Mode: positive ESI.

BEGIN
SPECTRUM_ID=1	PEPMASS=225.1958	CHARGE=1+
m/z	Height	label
55.055	7	C4H7+
61.040	13
83.086	11	C6H11+ (piece *C1CCCCC1)
84.089	1
91.055	2
100.112	28	C6H14N+ (piece *NC1CCCCC1)
101.116	1
102.128	1
143.118	10	C7H15N2O+ (piece *NC(=O)NC1CCCCC1)
165.089	1
225.196	100	C13H25N2O+ (precursor)
END
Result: [M+H]+ of Dicyclohexylurea (C13H24N2O); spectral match. O=C(NC1CCCCC1)NC1CCCCC1. Retention time: 6.1 min. CE 40.

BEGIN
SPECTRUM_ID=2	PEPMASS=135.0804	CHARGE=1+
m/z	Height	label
79.055	6	C6H7+ (loss of C3H4O)
91.054	27	C7H7+ (loss of C2H4O)
92.058	2
105.070	16	C8H9+ (loss of CH2O)
107.086	100	C8H11+ (loss of CO)
108.089	11
109.065	9	C7H9O+ (loss of C2H2)
119.060	3
135.080	12	C9H11O+ (precursor)
END
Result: The ion is C9H11O+. Class: Benzene and substituted derivatives. Retention time: 6.1 min. CE 40.

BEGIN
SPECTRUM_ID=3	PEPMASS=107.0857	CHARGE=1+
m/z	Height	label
65.039	9	C5H5+ (loss of C3H6)
67.055	2
79.055	14	C6H7+ (loss of C2H4)
91.054	100	C7H7+ (loss of CH4)
92.058	7
105.070	35
107.086	66	C8H11+ (precursor)
END
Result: The ion is C8H11+. Retention time: 6.1 min. CE 40.
Ranked candidates for C8H12O [M+H-H2O]+: 2,5-dimethylcyclohexa-2,4-dien-1-ol, CC1=CC=C(C)C(O)C1, p=0.07; 1,5-dimethylcyclohexa-2,4-dien-1-ol, CC1=CC=CC(C)(O)C1, p=0.06; 1,4-dimethylcyclohexa-2,4-dien-1-ol, CC1=CCC(C)(O)C=C1, p=0.05; not listed, p=0.82

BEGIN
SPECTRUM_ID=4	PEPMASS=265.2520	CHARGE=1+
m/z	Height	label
55.055	30	C4H7+
57.070	14	C4H9+
67.055	20	C5H7+
69.070	38	C5H9+
81.070	28	C6H9+
83.086	29	C6H11+
93.070	11	C7H9+
95.086	27	C7H11+
97.101	20	C7H13+
109.102	14	C8H13+
121.101	11	C9H13+
135.117	13	C10H15+
247.241	22	C18H31+ (loss of H2O)
265.252	100	C18H33O+ (precursor)
END
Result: Likely formula C18H34O2 ([M+H-H2O]+, ion C18H33O+). Class: Fatty Acyls. Retention time: 6.1 min. CE 40.

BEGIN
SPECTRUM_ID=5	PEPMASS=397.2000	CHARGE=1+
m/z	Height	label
59.050	9	C3H7O+
69.034	3
85.029	3
89.060	28
91.054	4
119.085	100	C9H11+
120.089	8
133.065	3
147.101	10	C7H15O3+
205.144	3
212.235	2
303.076	2
397.196	4
END
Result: The ion is C24H29O5+. Retention time: 6.1 min. CE 40.

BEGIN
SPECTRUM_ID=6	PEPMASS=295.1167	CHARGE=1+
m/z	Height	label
69.034	3
79.055	3
81.070	3
85.029	3
97.028	14	C5H5O2+
105.070	8	C8H9+
107.086	5	C8H11+
123.081	4	C8H11O+
127.039	5	C6H7O3+
133.064	100	C9H9O+
134.068	6
151.075	5	C9H11O2+
277.217	3
295.114	4
END
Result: The ion is C15H19O6+. Retention time: 6.1 min. CE 40.

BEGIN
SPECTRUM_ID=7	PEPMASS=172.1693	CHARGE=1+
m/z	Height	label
57.070	9	C4H9+
70.980	4
71.086	3	C5H11+
74.060	5	C3H8NO+ (loss of C7H14)
88.076	20	C4H10NO+ (loss of C6H12)
88.990	6
90.903	8
102.092	10	C5H12NO+ (loss of C5H10)
107.001	4
116.107	3	C6H14NO+ (loss of C4H8)
131.930	10
145.101	3
149.940	7
172.169	100	C10H22NO+ (precursor)
END
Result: Likely formula C10H21NO ([M+H]+, ion C10H22NO+). Retention time: 6.1 min. CE 40.
Ranked candidates for C10H21NO [M+H]+: Decanamide, CCCCCCCCCC(N)=O, p=0.49; not listed, p=0.51

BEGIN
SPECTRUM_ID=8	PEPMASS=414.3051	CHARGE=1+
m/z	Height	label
91.054	6	C7H7+
119.085	100	C9H11+
END
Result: The ion is C19H44NO8+. This ion alone may not settle the call. Retention time: 6.1 min. CE 40.

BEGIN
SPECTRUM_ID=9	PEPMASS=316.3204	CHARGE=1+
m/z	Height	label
57.070	7	C4H9+
70.066	8
71.086	3	C5H11+
85.101	2	C6H13+
88.076	12
102.091	2
106.086	11
155.069	1
298.310	4	C19H40NO+ (loss of H2O)
299.314	1
303.068	1
316.320	100	C19H42NO2+ (precursor)
END
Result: The ion is C19H42NO2+. Retention time: 6.2 min. CE 40.

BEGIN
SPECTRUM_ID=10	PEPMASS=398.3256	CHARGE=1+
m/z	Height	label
57.034	4
60.081	11	C3H10N+
69.070	2
81.070	2
85.029	100	C4H5O2+
86.032	3
89.060	3
119.086	3
144.102	3
339.252	4
398.328	62	C23H44NO4+ (precursor)
END
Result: Fragments are those of a acylcarnitine. Mass fits CAR 16:1, C23H43NO4, as [M+H]+. The chain is known only by its carbons and double bonds. Retention time: 6.2 min. CE 40.

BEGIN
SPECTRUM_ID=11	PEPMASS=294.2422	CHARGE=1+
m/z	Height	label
55.055	17	C4H7+
67.055	19	C5H7+
71.086	23	C5H11+
79.055	20	C6H7+
81.070	21	C6H9+
93.070	18	C7H9+
95.086	18	C7H11+
99.080	18	C6H11O+
107.086	16	C8H11+
133.065	100	C9H9O+
163.072	48
212.806	17
277.217	44	C18H29O2+ (loss of NH3)
294.238	32
END
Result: The ion is C18H32NO2+. Retention time: 6.2 min. CE 40.

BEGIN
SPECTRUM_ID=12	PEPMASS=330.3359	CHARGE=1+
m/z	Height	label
57.070	5	C4H9+
70.066	8
71.086	2	C5H11+
85.101	1	C6H13+
88.076	10
102.091	3
106.086	6
286.309	1
312.325	6
313.329	1
330.336	100	C20H44NO2+ (precursor)
END
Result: The ion is C20H44NO2+. Retention time: 6.2 min. CE 40.

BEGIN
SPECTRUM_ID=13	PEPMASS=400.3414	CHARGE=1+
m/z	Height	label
57.034	3
57.070	3
60.081	11	C3H10N+
85.029	100	C4H5O2+
86.032	3
88.076	2
144.102	3
338.341	4
341.268	6	C20H37O4+ (loss of C3H9N)
400.341	62	C23H46NO4+ (precursor)
END
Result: The ion is C23H46NO4+. Retention time: 6.2 min. CE 40.

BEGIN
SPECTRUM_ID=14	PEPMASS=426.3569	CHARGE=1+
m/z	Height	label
57.034	3
57.070	3
60.081	11	C3H10N+
69.070	4
81.070	3
85.029	100	C4H5O2+
86.032	3
121.101	2
139.112	3
144.102	3
185.117	3
203.127	9	C10H19O4+
367.284	3
426.357	62	C25H48NO4+ (precursor)
END
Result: The ion is C25H48NO4+. Class: Fatty Acyls. Retention time: 6.2 min. CE 40.

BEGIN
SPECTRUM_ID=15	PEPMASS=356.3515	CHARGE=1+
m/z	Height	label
55.055	7	C4H7+
59.050	2	C3H7O+
69.070	5	C5H9+
70.066	8	C4H8N+
83.086	2	C6H11+
88.076	10	C4H10NO+
89.060	5
102.092	3	C5H12NO+
106.086	6	C4H12NO2+
147.101	3
193.120	2
338.341	6	C22H44NO+ (loss of H2O)
339.237	2
356.351	100	C22H46NO2+ (precursor)
END
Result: The ion is C22H46NO2+. Retention time: 6.2 min. CE 40.

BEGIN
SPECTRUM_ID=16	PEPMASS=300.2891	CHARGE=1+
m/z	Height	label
55.055	10	C4H7+
56.050	6	C3H6N+
57.070	9	C4H9+
67.054	7	C5H7+
69.070	7	C5H9+
71.086	6	C5H11+
79.055	5	C6H7+
81.070	7	C6H9+
83.086	6	C6H11+
95.085	7	C7H11+
245.076	8
252.269	7	C17H34N+ (loss of CH4O2)
282.279	100	C18H36NO+ (loss of H2O)
283.280	11
END
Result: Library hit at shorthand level: SPB 18:1;O2 | C18H37NO2 | [M+H]+. Retention time: 6.2 min. CE 40.

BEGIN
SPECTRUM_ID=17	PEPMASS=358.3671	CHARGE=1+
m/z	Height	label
57.070	5	C4H9+
70.066	8
71.086	2	C5H11+
85.101	1	C6H13+
88.076	10
102.091	3
106.087	6
145.100	1
177.088	2
207.098	1
314.341	1	C20H44NO+ (loss of C2H4O)
340.356	6
341.359	1
358.367	100	C22H48NO2+ (precursor)
END
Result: The ion is C22H48NO2+. Retention time: 6.3 min. CE 40.

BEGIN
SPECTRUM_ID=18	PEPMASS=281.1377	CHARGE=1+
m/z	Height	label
55.055	64	C4H7+
57.070	51	C4H9+
67.055	35	C5H7+
69.070	100	C5H9+
71.086	26	C5H11+
81.070	53	C6H9+
83.086	78	C6H11+
95.086	53	C7H11+
97.101	57	C7H13+
109.101	31	C8H13+
121.101	25	C9H13+
247.241	46
263.236	27
265.252	50
END
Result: The ion is C15H21O5+. May be an in-source fragment. Retention time: 6.3 min. CE 40.

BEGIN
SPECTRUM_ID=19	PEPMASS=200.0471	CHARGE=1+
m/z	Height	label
55.055	7	C4H7+
57.070	42	C4H9+
69.070	9	C5H9+
71.049	5	C4H7O+
71.086	14
74.061	19	C3H8NO+
83.085	5	C6H11+
88.076	71
102.092	38
116.107	10
118.065	10	C8H8N+ (loss of CH3ClO2)
119.072	9
154.042	100	C8H9ClN+ (loss of CH2O2)
155.045	8
END
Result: Likely formula C9H10ClNO2 ([M+H]+, ion C9H11ClNO2+). Retention time: 6.3 min. CE 40.
Ranked candidates for C9H10ClNO2 [M+H]+: Fenclonine, NC(Cc1ccc(Cl)cc1)C(=O)O, p=0.26; 2-Chloro-phenylalanine, NC(Cc1ccccc1Cl)C(=O)O, p=0.10; 3-chloro-phenylalanine, NC(Cc1cccc(Cl)c1)C(=O)O, p=0.10; not listed, p=0.54

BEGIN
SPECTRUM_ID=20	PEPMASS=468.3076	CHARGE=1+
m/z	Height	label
57.070	3
60.081	13	C3H10N+
71.073	4
71.086	3
86.097	35	C5H12N+
98.985	2
104.107	66	C5H14NO+
125.000	23	C2H6O4P+
184.073	100	C5H15NO4P+
185.076	4
285.242	2
303.021	2
450.296	5
468.308	26	C22H47NO7P+ (precursor)
END
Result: [M+H]+ of LPC 14:0, C22H46NO7P (rule-based lipid annotation). The spectrum gives chain length, not branching or attachment site. Retention time: 6.3 min. CE 40.

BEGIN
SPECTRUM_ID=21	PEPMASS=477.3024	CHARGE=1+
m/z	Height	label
53.030	3
53.037	2
55.055	1	C4H7+
60.045	1
67.054	1	C5H7+
69.070	1	C5H9+
81.070	1	C6H9+
95.085	1	C7H11+
102.128	2
337.273	6	C21H37O3+
477.302	100	C22H46NaO9+ (precursor)
END
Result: Likely formula C22H46O9 ([M+Na]+, ion C22H46NaO9+). This ion alone may not settle the call. Retention time: 6.3 min. CE 40.

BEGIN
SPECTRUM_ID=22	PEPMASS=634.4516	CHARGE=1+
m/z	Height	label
57.070	20	C4H9+ (piece *CCCC)
71.086	34	C5H11+ (piece *CCCCC)
85.101	16	C6H13+ (piece *CCCCCC)
87.045	22	C4H7O2+
89.060	100	C4H9O2+ (piece *CCOCCO)
121.065	25	C8H9O+
133.086	56	C6H13O3+ (piece *CCOCCOCCO)
147.081	10	C10H11O+
165.090	11
177.111	29
221.137	9
247.205	17	C17H27O+ (piece *CCOc1ccc(CCCCCCCCC)cc1)
291.230	28
335.259	9	C21H35O3+ (piece *CCOCCOCCOc1ccc(CCCCCCCCC)cc1)
END
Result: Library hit: Nonoxynol-9; C33H60O10; [M+NH4]+; C(COCCOCCOCCOc1ccc(CCCCCCCCC)cc1)OCCOCCOCCOCCOCCO. Retention time: 6.3 min. CE 40.

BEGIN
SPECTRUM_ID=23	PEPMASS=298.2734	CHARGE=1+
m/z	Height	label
55.055	65	C4H7+
57.070	57	C4H9+
67.055	58	C5H7+
69.070	82	C5H9+
71.086	50	C5H11+
81.070	100	C6H9+
83.086	70	C6H11+
95.086	93	C7H11+
97.101	47	C7H13+
109.102	54	C8H13+
245.226	48
263.236	82	C18H31O+ (loss of H2O + NH3)
280.262	64
298.275	55	C18H36NO2+ (precursor)
END
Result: The ion is C18H36NO2+. Retention time: 6.3 min. CE 40.

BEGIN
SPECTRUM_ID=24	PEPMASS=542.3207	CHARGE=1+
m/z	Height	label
55.055	16	C4H7+
67.055	31	C5H7+
69.070	17	C5H9+
71.073	11
81.070	29	C6H9+
83.086	9	C6H11+
86.097	67	C5H12N+
95.086	22	C7H11+
104.107	34	C5H14NO+
146.982	100	C2H5NaO4P+
337.273	23	C21H37O3+
483.247	78	C23H41NaO7P+ (loss of C3H9N)
484.245	14	C22H40NNaO7P+ (loss of C4H10)
542.320	48	C26H50NNaO7P+ (precursor)
END
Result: Likely formula C26H50NO7P ([M+Na]+, ion C26H50NNaO7P+). Retention time: 6.3 min. CE 40.

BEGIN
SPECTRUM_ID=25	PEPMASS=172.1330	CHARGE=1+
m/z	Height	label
55.055	10	C4H7+
59.049	7	C3H7O+
67.055	91	C5H7+
81.070	13	C6H9+ (loss of C3H9NO2)
83.086	7	C6H11+ (loss of C3H7NO2)
90.903	28
95.086	9	C7H11+ (loss of C2H7NO2)
109.101	100	C8H13+ (loss of CH5NO2)
110.104	8
119.086	7	C9H11+ (loss of 2 H2O + NH3)
131.929	31
137.097	6	C9H13O+ (loss of H2O + NH3)
149.940	22
155.106	28	C9H15O2+ (loss of NH3)
END
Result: Likely formula C9H14O2 ([M+NH4]+, ion C9H18NO2+). Retention time: 6.3 min. CE 40.

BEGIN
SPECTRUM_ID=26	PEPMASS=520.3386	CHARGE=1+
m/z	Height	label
60.081	9	C3H10N+
71.073	4
86.097	30	C5H12N+
98.984	2
104.107	40	C5H14NO+
125.000	20	C2H6O4P+
184.073	100	C5H15NO4P+
185.076	4
502.328	2
520.339	10	C26H51NO7P+ (precursor)
END
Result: Lipid: LPC 18:2 (C26H50NO7P, [M+H]+). Retention time: 6.4 min. CE 40.

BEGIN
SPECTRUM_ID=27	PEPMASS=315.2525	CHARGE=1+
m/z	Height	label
55.055	9	C4H7+
57.070	33	C4H9+
69.070	22	C5H9+
71.086	28	C5H11+
81.070	13	C6H9+
88.076	10
93.070	10	C7H9+
95.086	8	C7H11+
97.101	8	C7H13+
106.086	9
121.101	25	C9H13+
139.112	33	C9H15O+
185.117	22	C10H17O3+
203.127	100	C10H19O4+
END
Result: Likely formula C18H34O4 ([M+H]+, ion C18H35O4+). Retention time: 6.4 min. CE 40.
Ranked candidates for C18H34O4 [M+H]+: 10-(2-ethylhexoxy)-10-oxodecanoic acid, CCCCC(CC)COC(=O)CCCCCCCCC(=O)O, p=0.13; Dibutyl sebacate, CCCCOC(=O)CCCCCCCCC(=O)OCCCC, p=0.10; 10-octoxy-10-oxodecanoic acid, CCCCCCCCOC(=O)CCCCCCCCC(=O)O, p=0.05; not listed, p=0.72

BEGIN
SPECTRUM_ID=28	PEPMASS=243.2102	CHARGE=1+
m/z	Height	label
67.055	8	C5H7+
81.070	8	C6H9+
91.055	8	C7H7+
105.070	8	C8H9+
119.086	8	C9H11+
131.086	14	C10H11+
133.101	8	C10H13+
145.101	14	C11H13+ (loss of C7H14)
147.116	8	C11H15+ (loss of C7H12)
159.116	10	C12H15+ (loss of C6H12)
161.132	11	C12H17+ (loss of C6H10)
173.132	13	C13H17+ (loss of C5H10)
187.148	11	C14H19+ (loss of C4H8)
243.210	100	C18H27+ (precursor)
END
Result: The ion is C18H27+. Retention time: 6.4 min. CE 40.

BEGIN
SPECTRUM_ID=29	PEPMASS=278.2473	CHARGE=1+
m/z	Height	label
67.055	74	C5H7+
79.055	20	C6H7+
81.070	96	C6H9+
93.070	29	C7H9+
95.086	84	C7H11+
107.086	22	C8H11+
109.101	44	C8H13+
121.101	23	C9H13+
123.117	25	C9H15+
135.117	19	C10H15+
149.023	34
243.210	36	C18H27+ (loss of H2O + NH3)
261.220	80
278.247	100	C18H32NO+ (precursor)
END
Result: The ion is C18H32NO+. Retention time: 6.4 min. CE 40.

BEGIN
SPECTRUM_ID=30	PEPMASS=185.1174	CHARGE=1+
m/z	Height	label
55.055	54	C4H7+
57.070	16	C4H9+
67.055	25	C5H7+
69.070	100	C5H9+
79.055	26	C6H7+
81.070	55	C6H9+
83.050	17	C5H7O+
93.070	54	C7H9+ (loss of C3H8O3)
95.086	29	C7H11+ (loss of C3H6O3)
97.065	25	C6H9O+ (loss of C4H8O2)
97.101	39	C7H13+ (loss of C3H4O3)
121.101	46	C9H13+ (loss of CH2O2 + H2O)
129.019	9
139.111	23
END
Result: The ion is C10H17O3+. May be an in-source fragment. Co-elutes with scan 27, which gives this ion as a fragment: possibly formed in the source. Retention time: 6.4 min. CE 40.

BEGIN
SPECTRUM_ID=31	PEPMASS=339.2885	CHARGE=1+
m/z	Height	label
55.055	26	C4H7+
57.034	12	C3H5O+
57.070	13	C4H9+
59.050	13	C3H7O+
67.055	16	C5H7+
69.070	33	C5H9+
81.070	16	C6H9+
83.086	18	C6H11+
89.060	49
95.086	15	C7H11+
97.101	12	C7H13+
147.101	16	C7H15O3+
322.256	13
339.288	100	C21H39O3+ (precursor)
END
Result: The ion is C21H39O3+. Retention time: 6.4 min. CE 40.

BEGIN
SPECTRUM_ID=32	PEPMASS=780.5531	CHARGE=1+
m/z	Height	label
60.081	5	C3H10N+
71.073	3
86.097	24	C5H12N+
98.984	3
125.000	18	C2H6O4P+
184.073	100	C5H15NO4P+
185.076	3
END
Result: Fragments are those of a phosphatidylcholine. Mass fits PC 36:5, C44H78NO8P, as [M+H]+. Retention time: 6.4 min. CE 40.

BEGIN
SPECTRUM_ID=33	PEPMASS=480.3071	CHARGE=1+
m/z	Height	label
55.055	9	C4H7+
57.034	5	C3H5O+
57.070	5	C4H9+
62.061	4	C2H8NO+
67.055	7	C5H7+
69.070	13	C5H9+
81.070	7	C6H9+
83.086	9	C6H11+
93.070	4
95.086	7	C7H11+
97.101	5	C7H13+
121.101	4
339.288	100
340.293	16
END
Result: [M+H]+ of LPE 18:1, C23H46NO7P (rule-based lipid annotation). Retention time: 6.4 min. CE 40.

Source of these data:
Organism: Homo sapiens
Instrument: Thermo Q Exactive HF-X Orbitrap
Material: gastric cancer cells
Strain: SNU-668 Erastin-resistant
Method: positive ion mode
Genotype: non-targeting control shRNA
This injection: sample source: NC5; chromatography: Reversed phase; ACQUITY UPLC HSS T3 (100 x 2.1 mm, 1.8 µm)
Dataset: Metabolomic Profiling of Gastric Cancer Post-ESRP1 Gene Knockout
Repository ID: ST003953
